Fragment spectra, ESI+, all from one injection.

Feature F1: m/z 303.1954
m/z 71.0484=40 <C4H7O+>; 89.0231=161 <C3H5O3+>; 93.0703=141 <C7H9+>; 105.0687=79 <C8H9+ (C11H18O3 lost)>; 107.0469=34; 123.0789=30; 139.0754=36; 143.0847=66 <C11H11+ (C8H16O3 lost)>; 155.0847=34; 159.1149=40; 161.1331=91; 171.1150=75; 173.1313=90 <C13H17+ (C6H10O3 lost)>; 186.1059=30; 191.1054=57 <C12H15O2+ (C7H12O lost)>; 199.1478=462 <C15H19+ (C4H8O3 lost)>; 201.1630=385 <C15H21+ (C4H6O3 lost)>; 215.1793=985 <C16H23+ (C3H4O3 lost)>; 223.1481=30; 225.1643=275; 234.1370=48; 239.1785=196 <C18H23+ (CH2O2 + H2O lost)>; 243.1724=190; 249.1628=122 <C19H21+ (3 H2O lost)>; 267.1737=290 <C19H23O+ (2 H2O lost)>; 282.1102=38; 285.1849=999 <C19H25O2+ (H2O lost)>; 303.1953=926 <precursor>.
-> The ion is C19H27O3+. Confidence 1.00. RT = 7.6 min

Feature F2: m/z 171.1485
m/z 44.0493=90 <C2H6N+ (C7H13NO lost)>; 44.9904=230; 46.0131=38; 46.0648=683 <C2H8N+ (C7H11NO lost)>; 55.0256=43; 55.0538=999 <C4H7+ (C5H12N2O lost)>; 55.9342=82; 56.9642=167; 56.9856=26; 72.0438=477 <C3H6NO+ (C6H13N lost)>; 75.0259=25.
-> Ion C9H19N2O+, likely [M+H]+ of C9H18N2O; structure open. Confidence 0.96. RT = 7.7 min.
Possible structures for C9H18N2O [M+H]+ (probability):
- 3-Cyclohexyl-1,1-dimethylurea, CN(C)C(=O)NC1CCCCC1 (28%)
- not listed (72%)

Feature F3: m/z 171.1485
m/z 41.0382=254 <C3H5+ (C6H14N2O lost)>; 43.0541=278 <C3H7+ (C6H12N2O lost)>; 46.0648=93 <C2H8N+ (C7H11NO lost)>; 53.0375=71 <C4H5+ (C5H14N2O lost)>; 55.0538=999 <C4H7+ (C5H12N2O lost)>; 56.0118=191; 72.0432=392 <C3H6NO+ (C6H13N lost)>.
-> Ion C9H19N2O+, likely [M+H]+ of C9H18N2O; structure open. Confidence 0.95. RT = 7.9 min.
Possible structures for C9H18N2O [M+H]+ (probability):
- 3-Cyclohexyl-1,1-dimethylurea, CN(C)C(=O)NC1CCCCC1 (27%)
- not listed (73%)

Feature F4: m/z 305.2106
m/z 43.0172=240 <C2H3O+>; 55.0540=588 <C4H7+>; 67.0533=331 <C5H7+>; 69.0339=487 <C4H5O+>; 71.0474=117; 73.0270=120; 79.0545=999 <C6H7+>; 81.0702=299 <C6H9+>; 85.0661=82; 93.0701=569 <C7H9+>; 95.0851=391 <C7H11+>; 105.0693=518 <C8H9+>; 107.0847=450 <C8H11+ (C11H18O3 lost)>; 109.1009=404 <C8H13+ (C11H16O3 lost)>; 117.0696=435 <C9H9+ (C10H20O3 lost)>; 121.1002=185 <C9H13+ (C10H16O3 lost)>; 130.0764=200 <C10H10+•>; 133.1012=337 <C10H13+ (C9H16O3 lost)>; 135.1149=117; 145.1011=405 <C11H13+ (C8H16O3 lost)>; 147.0837=73; 147.1147=92; 157.0989=323; 159.1145=127; 172.1221=87; 183.1176=137; 195.1146=113; 196.1241=131.
-> Ion C19H29O3+, likely [M+H]+ of C19H28O3; structure open. Confidence 0.98. RT = 8.1 min.
Possible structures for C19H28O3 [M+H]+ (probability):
- 11-Ketoandrosterone, CC12CC(=O)C3C(CCC4CC(O)CCC43C)C1CCC2=O (16%)
- CC1CCC2(C)CC(=O)CCC2C1(C)CCC1=CC(=O)OC1 (3%)
- not listed (81%)

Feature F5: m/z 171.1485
m/z 41.0380=507 <C3H5+ (C6H14N2O lost)>; 46.0646=325 <C2H8N+ (C7H11NO lost)>; 53.9387=123; 55.0535=999 <C4H7+ (C5H12N2O lost)>; 72.0429=829; 165.8535=29.
-> Ion C9H19N2O+, likely [M+H]+ of C9H18N2O; structure open. Confidence 0.98. RT = 8.0 min.
Possible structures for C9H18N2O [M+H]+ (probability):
- 3-Cyclohexyl-1,1-dimethylurea, CN(C)C(=O)NC1CCCCC1 (28%)
- not listed (72%)

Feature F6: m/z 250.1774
m/z 79.0547=999 <C6H7+ (C7H18NNaO2 lost)>; 79.0964=43; 98.9507=126; 134.0942=133 <C7H13NNa+ (C6H12O2 lost)>.
-> The ion is C13H25NNaO2+. Another ion of the same compound would help confirm this. Confidence 0.96. RT = 8.0 min

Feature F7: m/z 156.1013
m/z 86.0959=999 <C5H12N+ (C3H2O2 lost)>; 98.9612=82; 112.0517=52; 128.1065=341 <C7H14NO+ (CO lost)>.
-> The ion is C8H14NO2+. Confidence 0.99. RT = 8.2 min.
Possible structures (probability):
- N-acetyl-l-leucine, CC(=O)NC(CC(C)C)C(=O)O as [M+H-H2O]+ (28%)
- N-Acetyl-allo-isoleucine, CCC(C)C(NC(C)=O)C(=O)O as [M+H-H2O]+ (8%)
- 2-methyl-4-(2-methylpropyl)-4H-1,3-oxazol-5-one, CC1=NC(CC(C)C)C(=O)O1 as [M+H]+ (5%)
- 4-[(2S)-butan-2-yl]-2-methyl-4H-1,3-oxazol-5-one, CCC(C)C1N=C(C)OC1=O as [M+H]+ (5%)
- 4-butyl-2-methyl-4H-1,3-oxazol-5-one, CCCCC1N=C(C)OC1=O as [M+H]+ (4%)
- not listed (50%)

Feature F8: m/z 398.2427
m/z 86.0961=277 <C5H12N+>; 115.0853=99; 128.1066=999 <C7H14NO+>; 156.1021=904 <C8H14NO2+>; 183.0931=74; 211.0759=33; 226.1219=206 <C15H16NO+ (C8H16N2O2 lost)>; 297.1974=95.
-> Ion C23H32N3O3+, likely [M+H]+ of C23H31N3O3; structure open. Confidence 0.95. RT = 7.8 min

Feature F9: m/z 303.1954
m/z 41.0373=136; 43.0173=999 <C2H3O+>; 55.0540=433 <C4H7+>; 71.0125=999 <C3H3O2+>; 77.0385=135 <C6H5+>; 79.0543=296 <C6H7+>; 81.0698=236 <C6H9+>; 83.0859=141 <C6H11+>; 91.0546=400 <C7H7+>; 93.0697=264 <C7H9+>; 105.0694=638 <C8H9+ (C11H18O3 lost)>; 107.0839=163; 117.0695=135 <C9H9+ (C10H18O3 lost)>; 119.0852=274 <C9H11+ (C10H16O3 lost)>; 128.0620=452 <C10H8+•>; 129.0701=309 <C10H9+ (C9H18O3 lost)>; 131.0851=713 <C10H11+ (C9H16O3 lost)>; 142.0771=276 <C11H10+•>; 143.0856=955 <C11H11+ (C8H16O3 lost)>; 144.0926=282 <C11H12+•>; 145.1004=332 <C11H13+ (C8H14O3 lost)>; 155.0844=338 <C12H11+ (C7H16O3 lost)>; 157.1005=392 <C12H13+ (C7H14O3 lost)>; 159.1174=504; 168.0924=279 <C13H12+•>; 169.1012=399 <C13H13+ (C6H14O3 lost)>; 183.1172=206 <C14H15+ (C5H12O3 lost)>; 199.1476=131 <C15H19+ (C4H8O3 lost)>.
-> The ion is C19H27O3+. Confidence 1.00. RT = 7.6 min

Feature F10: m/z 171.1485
m/z 41.0387=119 <C3H5+ (C6H14N2O lost)>; 44.0126=246 <CH2NO+ (C8H17N lost)>; 46.0650=447 <C2H8N+ (C7H11NO lost)>; 55.0540=999 <C4H7+ (C5H12N2O lost)>; 56.0121=166 <C2H2NO+ (C7H17N lost)>; 59.0599=103 <C2H7N2+ (C7H12O lost)>; 60.9853=46; 68.9839=38; 72.0439=549 <C3H6NO+ (C6H13N lost)>; 72.0681=25; 83.0845=69 <C6H11+ (C3H8N2O lost)>.
-> Ion C9H19N2O+, likely [M+H]+ of C9H18N2O; structure open. Confidence 0.97. RT = 7.7 min.
Possible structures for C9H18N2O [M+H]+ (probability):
- 3-Cyclohexyl-1,1-dimethylurea, CN(C)C(=O)NC1CCCCC1 (28%)
- not listed (72%)

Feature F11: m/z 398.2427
m/z 86.0964=76 <C5H12N+>; 128.1066=228 <C7H14NO+>; 156.1015=999 <C8H14NO2+>; 157.1030=51; 226.1230=122 <C15H16NO+ (C8H16N2O2 lost)>; 243.1507=70; 398.2444=27 <precursor>.
-> Ion C23H32N3O3+, likely [M+H]+ of C23H31N3O3; structure open. Confidence 0.95. RT = 7.8 min

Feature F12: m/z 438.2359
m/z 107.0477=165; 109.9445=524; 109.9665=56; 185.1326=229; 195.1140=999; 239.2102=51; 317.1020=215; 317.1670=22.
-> No confident match or formula. RT = 7.8 min

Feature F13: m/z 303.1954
m/z 43.0172=881 <C2H3O+>; 55.0540=260 <C4H7+>; 71.0124=628 <C3H3O2+>; 79.0540=272 <C6H7+>; 81.0695=296 <C6H9+>; 89.0232=190 <C3H5O3+>; 91.0541=360 <C7H7+>; 93.0699=179 <C7H9+>; 105.0694=684 <C8H9+ (C11H18O3 lost)>; 107.0849=255 <C8H11+ (C11H16O3 lost)>; 117.0690=300 <C9H9+ (C10H18O3 lost)>; 119.0853=254 <C9H11+ (C10H16O3 lost)>; 128.0617=355 <C10H8+•>; 129.0695=238 <C10H9+ (C9H18O3 lost)>; 131.0848=725 <C10H11+ (C9H16O3 lost)>; 141.0692=403 <C11H9+ (C8H18O3 lost)>; 142.0769=415 <C11H10+•>; 143.0858=999 <C11H11+ (C8H16O3 lost)>; 144.0926=238 <C11H12+•>; 145.1012=574 <C11H13+ (C8H14O3 lost)>; 155.0851=454 <C12H11+ (C7H16O3 lost)>; 156.0924=302 <C12H12+•>; 157.0998=304 <C12H13+ (C7H14O3 lost)>; 158.1088=176 <C12H14+•>; 159.1166=719 <C12H15+ (C7H12O3 lost)>; 173.1335=330; 183.1151=174; 197.1320=175 <C15H17+ (C4H10O3 lost)>.
-> The ion is C19H27O3+. Confidence 1.00. RT = 7.6 min

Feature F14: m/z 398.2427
m/z 86.0958=225 <C5H12N+>; 128.1068=999 <C7H14NO+>; 156.1016=724 <C8H14NO2+>; 198.1271=24; 226.1210=150.
-> Ion C23H32N3O3+, likely [M+H]+ of C23H31N3O3; structure open. Confidence 0.96. RT = 8.1 min

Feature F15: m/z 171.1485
m/z 46.0648=810 <C2H8N+ (C7H11NO lost)>; 53.9390=71; 54.9589=61; 55.0539=999 <C4H7+ (C5H12N2O lost)>; 55.0819=22; 72.0443=868 <C3H6NO+ (C6H13N lost)>; 145.9601=27.
-> Ion C9H19N2O+, likely [M+H]+ of C9H18N2O; structure open. Likely class: Organic carbonic acids and derivatives. Confidence 0.99. RT = 7.8 min.
Possible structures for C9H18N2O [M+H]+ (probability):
- 3-Cyclohexyl-1,1-dimethylurea, CN(C)C(=O)NC1CCCCC1 (28%)
- not listed (72%)

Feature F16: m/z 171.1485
m/z 41.0380=282 <C3H5+ (C6H14N2O lost)>; 41.0628=28; 42.0319=99; 46.0645=421 <C2H8N+ (C7H11NO lost)>; 55.0542=999 <C4H7+ (C5H12N2O lost)>; 72.0443=416 <C3H6NO+ (C6H13N lost)>.
-> Ion C9H19N2O+, likely [M+H]+ of C9H18N2O; structure open. Likely class: Organic carbonic acids and derivatives. Confidence 0.99. RT = 7.8 min.
Possible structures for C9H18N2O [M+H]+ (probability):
- 3-Cyclohexyl-1,1-dimethylurea, CN(C)C(=O)NC1CCCCC1 (28%)
- not listed (72%)

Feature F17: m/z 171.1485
m/z 41.0381=99 <C3H5+ (C6H14N2O lost)>; 44.0120=51; 46.0648=588 <C2H8N+ (C7H11NO lost)>; 53.0387=42 <C4H5+ (C5H14N2O lost)>; 55.0539=999 <C4H7+ (C5H12N2O lost)>; 55.0820=31; 72.0441=693 <C3H6NO+ (C6H13N lost)>; 81.0695=73 <C6H9+ (C3H10N2O lost)>; 104.9582=77.
-> Ion C9H19N2O+, likely [M+H]+ of C9H18N2O; structure open. Likely class: Organic carbonic acids and derivatives. Confidence 0.99. RT = 7.7 min.
Possible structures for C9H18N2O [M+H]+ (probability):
- 3-Cyclohexyl-1,1-dimethylurea, CN(C)C(=O)NC1CCCCC1 (28%)
- not listed (72%)

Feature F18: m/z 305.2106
m/z 43.0165=160; 81.0698=556 <C6H9+>; 83.0849=204 <C6H11+>; 93.0696=170 <C7H9+>; 105.0691=488 <C8H9+>; 109.1019=229 <C8H13+ (C11H16O3 lost)>; 119.0862=201; 121.1005=339 <C9H13+ (C10H16O3 lost)>; 129.0534=167 <C6H9O3+ (C13H20 lost)>; 131.0854=140 <C10H11+ (C9H18O3 lost)>; 135.1153=316; 141.0343=252; 145.1014=525 <C11H13+ (C8H16O3 lost)>; 147.1165=354 <C11H15+ (C8H14O3 lost)>; 159.1143=226; 161.1325=999 <C12H17+ (C7H12O3 lost)>; 173.1327=473 <C13H17+ (C6H12O3 lost)>; 175.1494=310; 183.0735=269; 185.1320=350 <C14H17+ (C5H12O3 lost)>; 197.1317=138; 201.1642=367 <C15H21+ (C4H8O3 lost)>; 203.1792=814 <C15H23+ (C4H6O3 lost)>; 209.1323=452 <C16H17+ (C3H12O3 lost)>; 227.1813=230; 251.1792=195 <C19H23+ (3 H2O lost)>; 269.1891=247 <C19H25O+ (2 H2O lost)>; 287.2009=523 <C19H27O2+ (H2O lost)>.
-> The ion is C19H29O3+. Confidence 0.99. RT = 8.1 min

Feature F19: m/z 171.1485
m/z 43.0529=223; 44.0482=139; 46.0645=378 <C2H8N+ (C7H11NO lost)>; 55.0539=999 <C4H7+ (C5H12N2O lost)>; 56.0138=47 <C2H2NO+ (C7H17N lost)>; 65.0382=22; 72.0436=900 <C3H6NO+ (C6H13N lost)>; 90.9933=34; 128.0590=72.
-> Ion C9H19N2O+, likely [M+H]+ of C9H18N2O; structure open. Confidence 0.97. RT = 7.9 min.
Possible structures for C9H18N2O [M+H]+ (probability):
- 3-Cyclohexyl-1,1-dimethylurea, CN(C)C(=O)NC1CCCCC1 (28%)
- not listed (72%)

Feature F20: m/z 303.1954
m/z 43.0172=24; 89.0229=83 <C3H5O3+>; 107.0855=43 <C8H11+ (C11H16O3 lost)>; 131.0853=22; 133.1011=23; 157.1013=55 <C12H13+ (C7H14O3 lost)>; 159.1158=55 <C12H15+ (C7H12O3 lost)>; 173.1328=52 <C13H17+ (C6H10O3 lost)>; 197.1321=21; 199.1475=272 <C15H19+ (C4H8O3 lost)>; 201.1637=190 <C15H21+ (C4H6O3 lost)>; 215.1793=679 <C16H23+ (C3H4O3 lost)>; 223.1484=59 <C17H19+ (C2H8O3 lost)>; 225.1640=151 <C17H21+ (C2H6O3 lost)>; 239.1798=22; 241.1579=25; 243.1738=159 <C17H23O+ (C2H4O2 lost)>; 249.1641=146 <C19H21+ (3 H2O lost)>; 267.1742=185 <C19H23O+ (2 H2O lost)>; 285.1853=999 <C19H25O2+ (H2O lost)>; 286.1880=31; 303.1959=823 <precursor>.
-> The ion is C19H27O3+. Confidence 1.00. RT = 7.6 min

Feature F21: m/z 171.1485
m/z 43.0528=34; 46.0652=308 <C2H8N+ (C7H11NO lost)>; 55.0542=999 <C4H7+ (C5H12N2O lost)>; 55.0823=37; 60.9851=124; 72.0436=254 <C3H6NO+ (C6H13N lost)>; 149.8729=21.
-> Ion C9H19N2O+, likely [M+H]+ of C9H18N2O; structure open. Confidence 0.98. RT = 7.9 min.
Possible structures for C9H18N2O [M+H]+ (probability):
- 3-Cyclohexyl-1,1-dimethylurea, CN(C)C(=O)NC1CCCCC1 (28%)
- not listed (72%)

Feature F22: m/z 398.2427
m/z 86.0964=43 <C5H12N+>; 128.1071=134 <C7H14NO+>; 156.1014=999 <C8H14NO2+>; 226.1211=113 <C15H16NO+ (C8H16N2O2 lost)>.
-> Ion C23H32N3O3+, likely [M+H]+ of C23H31N3O3; structure open. Confidence 0.95. RT = 8.1 min

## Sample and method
Organism or sample type: Aspergillus section Flavi
Instrument: Agilent Quadrupole Time-of-Flight LC/MS
Time: 7 days
Medium: Czapek yeast agar (CYA)
Extract: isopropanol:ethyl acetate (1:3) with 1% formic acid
Material: agar culture plugs
Title: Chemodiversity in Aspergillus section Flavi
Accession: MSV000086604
